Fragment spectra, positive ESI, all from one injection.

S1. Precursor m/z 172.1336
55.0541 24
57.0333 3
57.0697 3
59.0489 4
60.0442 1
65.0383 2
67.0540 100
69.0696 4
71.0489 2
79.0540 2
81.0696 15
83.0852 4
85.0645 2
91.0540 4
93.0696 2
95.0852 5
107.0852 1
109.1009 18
The ion is C9H18NO2+. Confidence 0.99. Eluted at 929 s.
Peak formulas, by exact mass: 109.1009 C8H13+ (CH5NO2 lost); 95.0852 C7H11+ (C2H7NO2 lost); 81.0696 C6H9+ (C3H9NO2 lost); 67.0540 C5H7+; 55.0541 C4H7+

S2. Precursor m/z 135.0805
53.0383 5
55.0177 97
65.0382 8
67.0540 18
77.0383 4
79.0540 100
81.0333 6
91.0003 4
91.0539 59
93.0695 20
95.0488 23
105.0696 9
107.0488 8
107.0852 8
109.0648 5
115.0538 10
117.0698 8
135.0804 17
The ion is C9H11O+. Confidence 0.99. Eluted at 879 s.
Peak formulas, by exact mass: 135.0804 precursor; 117.0698 C9H9+ (H2O lost); 109.0648 C7H9O+ (C2H2 lost); 107.0852 C8H11+ (CO lost); 107.0488 C7H7O+ (C2H4 lost); 105.0696 C8H9+ (CH2O lost); 95.0488 C6H7O+ (C3H4 lost); 93.0695 C7H9+ (C2H2O lost); 91.0539 C7H7+ (C2H4O lost); 81.0333 C5H5O+ (C4H6 lost); 79.0540 C6H7+ (C3H4O lost); 77.0383 C6H5+ (C3H6O lost); 67.0540 C5H7+ (C4H4O lost); 65.0382 C5H5+ (C4H6O lost); 55.0177 C3H3O+ (C6H8 lost); 53.0383 C4H5+ (C5H6O lost)

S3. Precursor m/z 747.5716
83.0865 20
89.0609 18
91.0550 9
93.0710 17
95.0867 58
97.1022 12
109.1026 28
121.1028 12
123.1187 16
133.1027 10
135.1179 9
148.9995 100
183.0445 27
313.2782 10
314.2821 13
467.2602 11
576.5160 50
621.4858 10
No annotation. Eluted at 941 s.

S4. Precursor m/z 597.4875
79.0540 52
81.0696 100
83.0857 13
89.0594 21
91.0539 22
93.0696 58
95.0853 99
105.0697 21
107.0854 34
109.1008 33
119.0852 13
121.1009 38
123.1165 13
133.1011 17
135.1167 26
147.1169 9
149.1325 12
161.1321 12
Ion formula probably C39H65O4+. Eluted at 890 s.
Peak formulas, by exact mass: 161.1321 C12H17+; 149.1325 C11H17+; 147.1169 C11H15+; 135.1167 C10H15+; 133.1011 C10H13+; 123.1165 C9H15+; 121.1009 C9H13+; 119.0852 C9H11+; 109.1008 C8H13+; 107.0854 C8H11+; 105.0697 C8H9+; 95.0853 C7H11+; 93.0696 C7H9+; 91.0539 C7H7+; 83.0857 C6H11+; 81.0696 C6H9+; 79.0540 C6H7+

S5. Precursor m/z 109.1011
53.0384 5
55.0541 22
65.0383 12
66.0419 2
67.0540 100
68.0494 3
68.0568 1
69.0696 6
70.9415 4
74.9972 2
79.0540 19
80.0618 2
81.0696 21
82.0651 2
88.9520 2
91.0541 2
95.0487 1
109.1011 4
The ion is C8H13+. Confidence 1.00. Eluted at 911 s.
Peak formulas, by exact mass: 109.1011 precursor; 81.0696 C6H9+ (C2H4 lost); 79.0540 C6H7+ (C2H6 lost); 69.0696 C5H9+ (C3H4 lost); 67.0540 C5H7+ (C3H6 lost); 65.0383 C5H5+ (C3H8 lost); 55.0541 C4H7+ (C4H6 lost); 53.0384 C4H5+ (C4H8 lost)

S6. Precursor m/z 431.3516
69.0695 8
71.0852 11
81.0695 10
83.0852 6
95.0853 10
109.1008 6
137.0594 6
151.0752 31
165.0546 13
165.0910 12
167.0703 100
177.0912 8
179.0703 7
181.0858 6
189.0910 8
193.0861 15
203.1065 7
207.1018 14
The ion is C28H47O3+. Class: Prenol lipids. Confidence 0.99. Eluted at 921 s.
Peak formulas, by exact mass: 207.1018 C12H15O3+; 203.1065 C13H15O2+; 193.0861 C11H13O3+; 189.0910 C12H13O2+; 181.0858 C10H13O3+; 179.0703 C10H11O3+; 177.0912 C11H13O2+; 167.0703 C9H11O3+; 165.0910 C10H13O2+; 165.0546 C9H9O3+; 151.0752 C9H11O2+; 137.0594 C8H9O2+; 109.1008 C8H13+; 95.0853 C7H11+; 83.0852 C6H11+; 81.0695 C6H9+; 71.0852 C5H11+; 69.0695 C5H9+

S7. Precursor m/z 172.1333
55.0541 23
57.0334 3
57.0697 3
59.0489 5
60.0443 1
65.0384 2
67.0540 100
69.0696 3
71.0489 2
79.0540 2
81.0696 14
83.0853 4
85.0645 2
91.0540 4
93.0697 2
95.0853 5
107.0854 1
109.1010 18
The ion is C9H18NO2+. Confidence 0.99. Eluted at 898 s.
Peak formulas, by exact mass: 109.1010 C8H13+ (CH5NO2 lost); 95.0853 C7H11+ (C2H7NO2 lost); 81.0696 C6H9+ (C3H9NO2 lost); 67.0540 C5H7+; 59.0489 C3H7O+; 55.0541 C4H7+

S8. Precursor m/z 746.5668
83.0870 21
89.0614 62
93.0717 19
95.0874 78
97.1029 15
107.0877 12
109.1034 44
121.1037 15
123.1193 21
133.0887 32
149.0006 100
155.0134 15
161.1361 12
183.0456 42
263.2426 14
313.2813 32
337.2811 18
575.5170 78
Unknown. Eluted at 933 s.

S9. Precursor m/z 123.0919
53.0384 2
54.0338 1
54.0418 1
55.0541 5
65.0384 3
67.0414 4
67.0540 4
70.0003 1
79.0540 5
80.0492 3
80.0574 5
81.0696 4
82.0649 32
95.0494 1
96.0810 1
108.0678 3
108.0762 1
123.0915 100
No annotation. Eluted at 929 s.

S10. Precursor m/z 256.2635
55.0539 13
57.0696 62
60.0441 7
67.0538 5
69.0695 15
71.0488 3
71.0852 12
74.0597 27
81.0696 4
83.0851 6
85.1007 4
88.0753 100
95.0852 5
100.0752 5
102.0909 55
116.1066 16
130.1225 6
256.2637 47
Palmitamide, C16H33NO, [M+H]+, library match (level 2). SMILES C(CCCCCCCCC)CCCCCC(N)=O Lipid shorthand: FA 16:0 amide. Chain, branch and double-bond positions are not determined. Belongs to Fatty Acyls. Eluted at 924 s.
Peak formulas, by exact mass: 256.2637 precursor; 130.1225 C7H16NO+; 116.1066 C6H14NO+; 102.0909 C5H12NO+; 100.0752 C5H10NO+; 95.0852 C7H11+; 88.0753 C4H10NO+; 85.1007 C6H13+; 83.0851 C6H11+; 81.0696 C6H9+; 74.0597 C3H8NO+; 71.0852 C5H11+; 71.0488 C4H7O+; 69.0695 C5H9+; 67.0538 C5H7+; 57.0696 C4H9+; 55.0539 C4H7+

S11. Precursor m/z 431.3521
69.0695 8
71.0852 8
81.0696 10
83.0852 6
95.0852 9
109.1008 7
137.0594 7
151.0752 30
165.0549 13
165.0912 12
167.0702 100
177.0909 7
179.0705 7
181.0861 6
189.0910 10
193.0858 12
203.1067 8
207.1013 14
The ion is C28H47O3+. Confidence 0.99. Eluted at 893 s.
Peak formulas, by exact mass: 207.1013 C12H15O3+; 203.1067 C13H15O2+; 193.0858 C11H13O3+; 189.0910 C12H13O2+; 181.0861 C10H13O3+; 179.0705 C10H11O3+; 177.0909 C11H13O2+; 167.0702 C9H11O3+; 165.0912 C10H13O2+; 165.0549 C9H9O3+; 151.0752 C9H11O2+; 137.0594 C8H9O2+; 109.1008 C8H13+; 95.0852 C7H11+; 83.0852 C6H11+; 81.0696 C6H9+; 71.0852 C5H11+; 69.0695 C5H9+

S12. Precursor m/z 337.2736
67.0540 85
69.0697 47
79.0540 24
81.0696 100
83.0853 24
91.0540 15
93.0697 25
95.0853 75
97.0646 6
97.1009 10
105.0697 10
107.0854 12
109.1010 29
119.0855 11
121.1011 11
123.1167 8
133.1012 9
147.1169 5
The ion is C21H37O3+. Confidence 1.00. Eluted at 889 s.
Peak formulas, by exact mass: 147.1169 C11H15+; 133.1012 C10H13+; 123.1167 C9H15+; 121.1011 C9H13+; 119.0855 C9H11+; 109.1010 C8H13+; 107.0854 C8H11+; 105.0697 C8H9+; 97.1009 C7H13+; 97.0646 C6H9O+; 95.0853 C7H11+; 93.0697 C7H9+; 91.0540 C7H7+; 83.0853 C6H11+; 81.0696 C6H9+; 79.0540 C6H7+; 69.0697 C5H9+; 67.0540 C5H7+

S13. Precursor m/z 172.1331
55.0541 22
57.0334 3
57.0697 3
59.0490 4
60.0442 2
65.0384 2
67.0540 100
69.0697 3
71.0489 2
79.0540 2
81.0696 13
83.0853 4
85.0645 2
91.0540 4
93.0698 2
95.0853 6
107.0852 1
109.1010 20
The ion is C9H18NO2+. Confidence 0.99. Eluted at 925 s.
Peak formulas, by exact mass: 109.1010 C8H13+ (CH5NO2 lost); 95.0853 C7H11+ (C2H7NO2 lost); 81.0696 C6H9+ (C3H9NO2 lost); 67.0540 C5H7+; 55.0541 C4H7+

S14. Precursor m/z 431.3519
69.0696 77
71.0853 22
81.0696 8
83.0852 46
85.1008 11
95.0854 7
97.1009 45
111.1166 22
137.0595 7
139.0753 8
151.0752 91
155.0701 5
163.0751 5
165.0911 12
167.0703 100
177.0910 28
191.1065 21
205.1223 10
The ion is C28H47O3+. Class: Prenol lipids. Confidence 0.94. Eluted at 917 s.
Peak formulas, by exact mass: 205.1223 C13H17O2+; 191.1065 C12H15O2+; 177.0910 C11H13O2+; 167.0703 C9H11O3+; 165.0911 C10H13O2+; 163.0751 C10H11O2+; 155.0701 C8H11O3+; 151.0752 C9H11O2+; 139.0753 C8H11O2+; 137.0595 C8H9O2+; 111.1166 C8H15+; 97.1009 C7H13+; 95.0854 C7H11+; 85.1008 C6H13+; 83.0852 C6H11+; 81.0696 C6H9+; 71.0853 C5H11+; 69.0696 C5H9+

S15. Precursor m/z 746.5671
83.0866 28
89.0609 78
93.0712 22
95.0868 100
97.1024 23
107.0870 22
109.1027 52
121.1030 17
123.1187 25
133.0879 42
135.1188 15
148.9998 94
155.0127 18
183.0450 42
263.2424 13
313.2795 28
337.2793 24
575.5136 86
No annotation. Eluted at 930 s.

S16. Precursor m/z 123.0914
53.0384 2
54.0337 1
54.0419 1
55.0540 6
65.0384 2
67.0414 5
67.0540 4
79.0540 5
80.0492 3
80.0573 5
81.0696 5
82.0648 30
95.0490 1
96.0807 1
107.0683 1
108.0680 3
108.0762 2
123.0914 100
Unassigned. Eluted at 919 s.

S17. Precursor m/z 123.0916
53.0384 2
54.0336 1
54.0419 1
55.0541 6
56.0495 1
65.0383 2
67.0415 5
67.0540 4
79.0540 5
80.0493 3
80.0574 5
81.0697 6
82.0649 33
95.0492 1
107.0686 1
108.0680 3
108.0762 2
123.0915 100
Tentative: 2,3,5-Trimethylpyrazine (C7H10N2, [M+H]+), Cc1cnc(C)c(C)n1, or a close isomer. (Diazines). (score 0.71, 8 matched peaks). Eluted at 906 s.
Peak formulas, by exact mass: 123.0915 precursor; 108.0680 C6H8N2+•; 82.0649 C5H8N+ (C2H3N lost); 80.0493 C5H6N+ (C2H5N lost); 56.0495 C3H6N+ (C4H5N lost); 55.0541 C4H7+ (C3H4N2 lost); 54.0336 C3H4N+ (C4H7N lost); 53.0384 C4H5+ (C3H6N2 lost)

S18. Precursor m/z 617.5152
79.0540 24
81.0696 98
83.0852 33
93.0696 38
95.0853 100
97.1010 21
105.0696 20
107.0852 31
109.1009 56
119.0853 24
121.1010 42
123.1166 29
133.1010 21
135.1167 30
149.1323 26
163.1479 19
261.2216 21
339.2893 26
Ion formula probably C39H69O5+. Confidence 0.70. Eluted at 926 s.
Peak formulas, by exact mass: 339.2893 C21H39O3+; 261.2216 C18H29O+; 163.1479 C12H19+; 149.1323 C11H17+; 135.1167 C10H15+; 133.1010 C10H13+; 123.1166 C9H15+; 121.1010 C9H13+; 119.0853 C9H11+; 109.1009 C8H13+; 107.0852 C8H11+; 105.0696 C8H9+; 97.1010 C7H13+; 95.0853 C7H11+; 93.0696 C7H9+; 83.0852 C6H11+; 81.0696 C6H9+; 79.0540 C6H7+

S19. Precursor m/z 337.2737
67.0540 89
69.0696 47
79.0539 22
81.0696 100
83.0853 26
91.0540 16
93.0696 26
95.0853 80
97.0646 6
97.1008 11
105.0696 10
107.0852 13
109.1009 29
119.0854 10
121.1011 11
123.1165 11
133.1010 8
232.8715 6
The ion is C21H37O3+. Confidence 1.00. Eluted at 886 s.
Peak formulas, by exact mass: 133.1010 C10H13+; 123.1165 C9H15+; 121.1011 C9H13+; 119.0854 C9H11+; 109.1009 C8H13+; 107.0852 C8H11+; 105.0696 C8H9+; 97.1008 C7H13+; 97.0646 C6H9O+; 95.0853 C7H11+; 93.0696 C7H9+; 91.0540 C7H7+; 83.0853 C6H11+; 81.0696 C6H9+; 79.0539 C6H7+; 69.0696 C5H9+; 67.0540 C5H7+

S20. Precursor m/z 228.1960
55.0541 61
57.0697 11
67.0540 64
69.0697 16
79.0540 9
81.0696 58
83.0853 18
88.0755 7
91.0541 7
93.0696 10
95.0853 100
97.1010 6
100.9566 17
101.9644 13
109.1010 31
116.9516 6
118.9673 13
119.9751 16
The ion is C13H26NO2+. Confidence 1.00. Eluted at 924 s.
Peak formulas, by exact mass: 109.1010 C8H13+; 97.1010 C7H13+; 95.0853 C7H11+; 93.0696 C7H9+; 91.0541 C7H7+; 88.0755 C4H10NO+; 83.0853 C6H11+; 81.0696 C6H9+; 79.0540 C6H7+; 69.0697 C5H9+; 67.0540 C5H7+; 57.0697 C4H9+; 55.0541 C4H7+

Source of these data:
Organism or sample type: Piper
MS platform: Orbitrap ID-X
Preparation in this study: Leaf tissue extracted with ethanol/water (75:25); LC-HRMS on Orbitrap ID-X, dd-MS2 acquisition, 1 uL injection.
Extract: ethanol/water 75:25
Method: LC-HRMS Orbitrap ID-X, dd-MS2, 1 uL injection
Material: leaf
Dataset: Piper Plants LC-HRMS Screening
